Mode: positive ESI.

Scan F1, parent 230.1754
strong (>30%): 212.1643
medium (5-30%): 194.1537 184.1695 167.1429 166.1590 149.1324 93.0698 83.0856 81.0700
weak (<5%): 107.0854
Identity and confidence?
Ion C12H24NO3+, likely [M+H]+ of C12H23NO3; structure open. Likely class: Fatty Acyls. Confidence 0.98. Retention 6.6 min.
Structure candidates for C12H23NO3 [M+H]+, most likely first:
- 12-amino-12-oxododecanoic acid, NC(=O)CCCCCCCCCCC(=O)O (in silico): 21%
- something else: 79%
Annotated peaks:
- 81.0700 C6H9+ (C6H15NO3 lost)
- 83.0856 C6H11+ (C6H13NO3 lost)
- 93.0698 C7H9+ (C5H15NO3 lost)
- 107.0854 C8H11+ (C4H13NO3 lost)
- 149.1324 C11H17+ (CH7NO3 lost)
- 166.1590 C11H20N+ (CH2O2 + H2O lost)
- 167.1429 C11H19O+ (CH5NO2 lost)
- 184.1695 C11H22NO+ (CH2O2 lost)
- 194.1537 C12H20NO+ (2 H2O lost)
- 212.1643 C12H22NO2+ (H2O lost)

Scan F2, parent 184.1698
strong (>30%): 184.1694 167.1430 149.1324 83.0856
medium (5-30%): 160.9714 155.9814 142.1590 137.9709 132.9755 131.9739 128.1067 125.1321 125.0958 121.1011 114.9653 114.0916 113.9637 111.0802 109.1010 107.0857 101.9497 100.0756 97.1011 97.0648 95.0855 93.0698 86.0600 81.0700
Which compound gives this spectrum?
Composition C11H22NO+; not identified further. Confidence 1.00. Retention 6.6 min.
Annotated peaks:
- 81.0700 C6H9+ (C5H13NO lost)
- 83.0856 C6H11+ (C5H11NO lost)
- 86.0600 C4H8NO+ (C7H14 lost)
- 93.0698 C7H9+ (C4H13NO lost)
- 95.0855 C7H11+ (C4H11NO lost)
- 97.0648 C6H9O+ (C5H13N lost)
- 97.1011 C7H13+ (C4H9NO lost)
- 100.0756 C5H10NO+ (C6H12 lost)
- 107.0857 C8H11+ (C3H11NO lost)
- 109.1010 C8H13+ (C3H9NO lost)
- 111.0802 C7H11O+ (C4H11N lost)
- 114.0916 C6H12NO+ (C5H10 lost)
- 121.1011 C9H13+ (C2H9NO lost)
- 125.0958 C8H13O+ (C3H9N lost)
- 125.1321 C9H17+ (C2H5NO lost)
- 128.1067 C7H14NO+ (C4H8 lost)
- 142.1590 C9H20N+ (C2H2O lost)
- 149.1324 C11H17+ (H2O + NH3 lost)
- 167.1430 C11H19O+ (NH3 lost)
- 184.1694 precursor

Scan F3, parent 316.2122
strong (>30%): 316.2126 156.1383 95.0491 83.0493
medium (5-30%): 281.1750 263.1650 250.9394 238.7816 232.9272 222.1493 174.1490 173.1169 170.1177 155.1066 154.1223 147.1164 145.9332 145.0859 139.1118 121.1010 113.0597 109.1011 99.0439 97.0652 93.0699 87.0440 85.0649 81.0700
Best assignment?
Composition C16H30NO5+; not identified further. Confidence 0.98. Retention 6.7 min.
Annotated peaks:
- 81.0700 C6H9+
- 83.0493 C5H7O+
- 85.0649 C5H9O+
- 87.0440 C4H7O2+
- 93.0699 C7H9+
- 95.0491 C6H7O+
- 97.0652 C6H9O+
- 99.0439 C5H7O2+
- 109.1011 C8H13+
- 113.0597 C6H9O2+
- 121.1010 C9H13+ (C7H17NO5 lost)
- 139.1118 C9H15O+ (C7H15NO4 lost)
- 145.0859 C7H13O3+ (C9H17NO2 lost)
- 147.1164 C11H15+ (C5H15NO5 lost)
- 154.1223 C9H16NO+ (C7H14O4 lost)
- 155.1066 C9H15O2+ (C7H15NO3 lost)
- 156.1383 C9H18NO+ (C7H12O4 lost)
- 170.1177 C9H16NO2+ (C7H14O3 lost)
- 173.1169 C9H17O3+ (C7H13NO2 lost)
- 174.1490 C9H20NO2+ (C7H10O3 lost)
- 222.1493 C13H20NO2+ (C3H10O3 lost)
- 263.1650 C16H23O3+ (2 H2O + NH3 lost)
- 281.1750 C16H25O4+ (H2O + NH3 lost)
- 316.2126 precursor

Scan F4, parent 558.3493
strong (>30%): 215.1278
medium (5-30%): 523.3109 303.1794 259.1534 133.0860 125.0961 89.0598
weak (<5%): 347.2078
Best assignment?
Ion C25H52NO12+, likely [M+NH4]+ of C25H48O12; structure open. Confidence 1.00. Retention 6.7 min.
Structure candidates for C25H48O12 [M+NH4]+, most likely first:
- O=C(O)CCCCCCCC(=O)OCCOCCOCCOCCOCCOCCOCCOCCO (in silico): 13%
- O=C(CCCCCCCC(=O)OCCOCCOCCOCCO)OCCOCCOCCOCCO (in silico): 9%
- something else: 78%
Annotated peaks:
- 89.0598 C4H9O2+
- 125.0961 C8H13O+
- 133.0860 C6H13O3+
- 215.1278 C11H19O4+
- 259.1534 C13H23O5+
- 303.1794 C15H27O6+
- 523.3109 C25H47O11+ (H2O + NH3 lost)

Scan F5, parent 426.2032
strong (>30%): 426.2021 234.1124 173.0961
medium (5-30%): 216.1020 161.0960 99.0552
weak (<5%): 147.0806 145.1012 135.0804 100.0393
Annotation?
Composition C23H28N3O5+; not identified further. Confidence 0.97. Retention 6.7 min.
Annotated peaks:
- 99.0552 C4H7N2O+
- 100.0393 C4H6NO2+
- 135.0804 C9H11O+
- 145.1012 C11H13+
- 147.0806 C10H11O+
- 161.0960 C11H13O+
- 173.0961 C12H13O+
- 216.1020 C13H14NO2+
- 234.1124 C13H16NO3+ (C10H12N2O2 lost)
- 426.2021 precursor

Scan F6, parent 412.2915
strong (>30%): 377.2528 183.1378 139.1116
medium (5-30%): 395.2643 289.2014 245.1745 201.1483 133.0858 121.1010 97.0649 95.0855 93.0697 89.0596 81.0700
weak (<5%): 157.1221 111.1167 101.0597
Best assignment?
Ion C19H42NO8+, likely [M+NH4]+ of C19H38O8; structure open. Confidence 0.99. Retention 6.8 min.
Annotated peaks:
- 81.0700 C6H9+
- 89.0596 C4H9O2+
- 93.0697 C7H9+
- 95.0855 C7H11+
- 97.0649 C6H9O+
- 101.0597 C5H9O2+
- 111.1167 C8H15+
- 121.1010 C9H13+
- 133.0858 C6H13O3+
- 139.1116 C9H15O+
- 157.1221 C9H17O2+
- 183.1378 C11H19O2+
- 201.1483 C11H21O3+
- 377.2528 C19H37O7+ (H2O + NH3 lost)
- 395.2643 C19H39O8+ (NH3 lost)

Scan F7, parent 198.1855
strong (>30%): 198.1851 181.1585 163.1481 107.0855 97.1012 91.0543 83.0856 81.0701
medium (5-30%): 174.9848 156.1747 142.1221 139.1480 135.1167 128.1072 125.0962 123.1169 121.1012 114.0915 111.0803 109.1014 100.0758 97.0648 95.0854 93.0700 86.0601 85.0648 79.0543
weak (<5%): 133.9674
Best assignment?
Composition C12H24NO+; not identified further. Confidence 1.00. Retention 6.8 min.
Annotated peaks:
- 79.0543 C6H7+ (C6H17NO lost)
- 81.0701 C6H9+ (C6H15NO lost)
- 83.0856 C6H11+ (C6H13NO lost)
- 85.0648 C5H9O+ (C7H15N lost)
- 86.0601 C4H8NO+ (C8H16 lost)
- 91.0543 C7H7+ (C5H17NO lost)
- 93.0700 C7H9+ (C5H15NO lost)
- 95.0854 C7H11+ (C5H13NO lost)
- 97.0648 C6H9O+ (C6H15N lost)
- 97.1012 C7H13+ (C5H11NO lost)
- 100.0758 C5H10NO+ (C7H14 lost)
- 107.0855 C8H11+ (C4H13NO lost)
- 109.1014 C8H13+ (C4H11NO lost)
- 111.0803 C7H11O+ (C5H13N lost)
- 114.0915 C6H12NO+ (C6H12 lost)
- 121.1012 C9H13+ (C3H11NO lost)
- 123.1169 C9H15+ (C3H9NO lost)
- 125.0962 C8H13O+ (C4H11N lost)
- 128.1072 C7H14NO+ (C5H10 lost)
- 135.1167 C10H15+ (C2H9NO lost)
- 139.1480 C10H19+ (C2H5NO lost)
- 142.1221 C8H16NO+ (C4H8 lost)
- 156.1747 C10H22N+ (C2H2O lost)
- 163.1481 C12H19+ (H2O + NH3 lost)
- 181.1585 C12H21O+ (NH3 lost)
- 198.1851 precursor

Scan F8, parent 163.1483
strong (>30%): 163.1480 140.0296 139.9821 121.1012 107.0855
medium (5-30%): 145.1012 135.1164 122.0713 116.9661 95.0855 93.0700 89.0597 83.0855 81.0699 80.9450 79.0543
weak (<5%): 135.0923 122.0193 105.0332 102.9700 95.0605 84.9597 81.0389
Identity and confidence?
Composition C12H19+; not identified further. Another ion of the same compound would help confirm this. Confidence 0.98. Retention 6.8 min.
Annotated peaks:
- 79.0543 C6H7+ (C6H12 lost)
- 81.0699 C6H9+ (C6H10 lost)
- 83.0855 C6H11+ (C6H8 lost)
- 93.0700 C7H9+ (C5H10 lost)
- 95.0855 C7H11+ (C5H8 lost)
- 107.0855 C8H11+ (C4H8 lost)
- 121.1012 C9H13+ (C3H6 lost)
- 135.1164 C10H15+ (C2H4 lost)
- 163.1480 precursor

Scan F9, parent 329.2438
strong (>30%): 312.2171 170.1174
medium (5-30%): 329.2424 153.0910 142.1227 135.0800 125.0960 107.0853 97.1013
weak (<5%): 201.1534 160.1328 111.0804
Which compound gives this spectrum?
Composition C17H33N2O4+; not identified further. Confidence 0.94. Retention 6.8 min.
Annotated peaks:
- 97.1013 C7H13+
- 107.0853 C8H11+
- 111.0804 C7H11O+
- 125.0960 C8H13O+
- 135.0800 C9H11O+ (C8H22N2O3 lost)
- 142.1227 C8H16NO+ (C9H17NO3 lost)
- 153.0910 C9H13O2+ (C8H20N2O2 lost)
- 160.1328 C8H18NO2+ (C9H15NO2 lost)
- 170.1174 C9H16NO2+ (C8H17NO2 lost)
- 312.2171 C17H30NO4+ (NH3 lost)
- 329.2424 precursor

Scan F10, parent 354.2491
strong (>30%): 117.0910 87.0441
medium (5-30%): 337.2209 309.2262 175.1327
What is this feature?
Ion C16H36NO7+, likely [M+NH4]+ of C16H32O7; structure open. Confidence 0.99. Retention 6.8 min.
Structure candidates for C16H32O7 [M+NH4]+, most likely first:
- CC(O)COC(C)COC(C)COC(C)COC(C)COC=O (in silico): 8%
- O=COCCCOCCCOCCCOCCCOCCCO (in silico): 6%
- something else: 86%
Annotated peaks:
- 87.0441 C4H7O2+
- 117.0910 C6H13O2+
- 175.1327 C9H19O3+ (C7H17NO4 lost)
- 309.2262 C15H33O6+ (CH3NO lost)
- 337.2209 C16H33O7+ (NH3 lost)

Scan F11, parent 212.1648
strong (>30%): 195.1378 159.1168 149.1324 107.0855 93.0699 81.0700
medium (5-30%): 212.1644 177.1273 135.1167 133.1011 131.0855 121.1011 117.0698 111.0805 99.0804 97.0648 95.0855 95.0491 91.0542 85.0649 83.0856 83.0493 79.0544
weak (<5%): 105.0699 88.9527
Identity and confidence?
Composition C12H22NO2+; not identified further. Confidence 1.00. Retention 6.8 min.
Annotated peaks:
- 79.0544 C6H7+ (C6H15NO2 lost)
- 81.0700 C6H9+ (C6H13NO2 lost)
- 83.0493 C5H7O+ (C7H15NO lost)
- 83.0856 C6H11+ (C6H11NO2 lost)
- 85.0649 C5H9O+ (C7H13NO lost)
- 91.0542 C7H7+ (C5H15NO2 lost)
- 93.0699 C7H9+ (C5H13NO2 lost)
- 95.0491 C6H7O+ (C6H15NO lost)
- 95.0855 C7H11+ (C5H11NO2 lost)
- 97.0648 C6H9O+ (C6H13NO lost)
- 99.0804 C6H11O+ (C6H11NO lost)
- 105.0699 C8H9+ (C4H13NO2 lost)
- 107.0855 C8H11+ (C4H11NO2 lost)
- 111.0805 C7H11O+ (C5H11NO lost)
- 117.0698 C9H9+ (C3H13NO2 lost)
- 121.1011 C9H13+ (C3H9NO2 lost)
- 131.0855 C10H11+ (C2H11NO2 lost)
- 133.1011 C10H13+ (C2H9NO2 lost)
- 135.1167 C10H15+ (C2H7NO2 lost)
- 149.1324 C11H17+ (CH5NO2 lost)
- 159.1168 C12H15+ (2 H2O + NH3 lost)
- 177.1273 C12H17O+ (H2O + NH3 lost)
- 195.1378 C12H19O2+ (NH3 lost)
- 212.1644 precursor

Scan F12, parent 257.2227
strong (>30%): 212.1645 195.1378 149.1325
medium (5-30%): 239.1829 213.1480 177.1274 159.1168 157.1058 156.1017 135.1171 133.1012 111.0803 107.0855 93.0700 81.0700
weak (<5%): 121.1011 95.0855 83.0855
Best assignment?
Composition C14H29N2O2+; not identified further. Another ion of the same compound would help confirm this. Confidence 0.94. Retention 6.8 min.
Annotated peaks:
- 81.0700 C6H9+ (C8H20N2O2 lost)
- 83.0855 C6H11+ (C8H18N2O2 lost)
- 93.0700 C7H9+ (C7H20N2O2 lost)
- 95.0855 C7H11+ (C7H18N2O2 lost)
- 107.0855 C8H11+ (C6H18N2O2 lost)
- 111.0803 C7H11O+ (C7H18N2O lost)
- 121.1011 C9H13+ (C5H16N2O2 lost)
- 133.1012 C10H13+ (C4H16N2O2 lost)
- 135.1171 C10H15+ (C4H14N2O2 lost)
- 149.1325 C11H17+ (C3H12N2O2 lost)
- 156.1017 C8H14NO2+ (C6H15N lost)
- 212.1645 C12H22NO2+ (C2H7N lost)

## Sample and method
Acquired on: Q Exactive
Study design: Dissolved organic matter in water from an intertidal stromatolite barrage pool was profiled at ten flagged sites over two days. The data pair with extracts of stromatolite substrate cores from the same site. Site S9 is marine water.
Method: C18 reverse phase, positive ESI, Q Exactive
Run type: blank
Study: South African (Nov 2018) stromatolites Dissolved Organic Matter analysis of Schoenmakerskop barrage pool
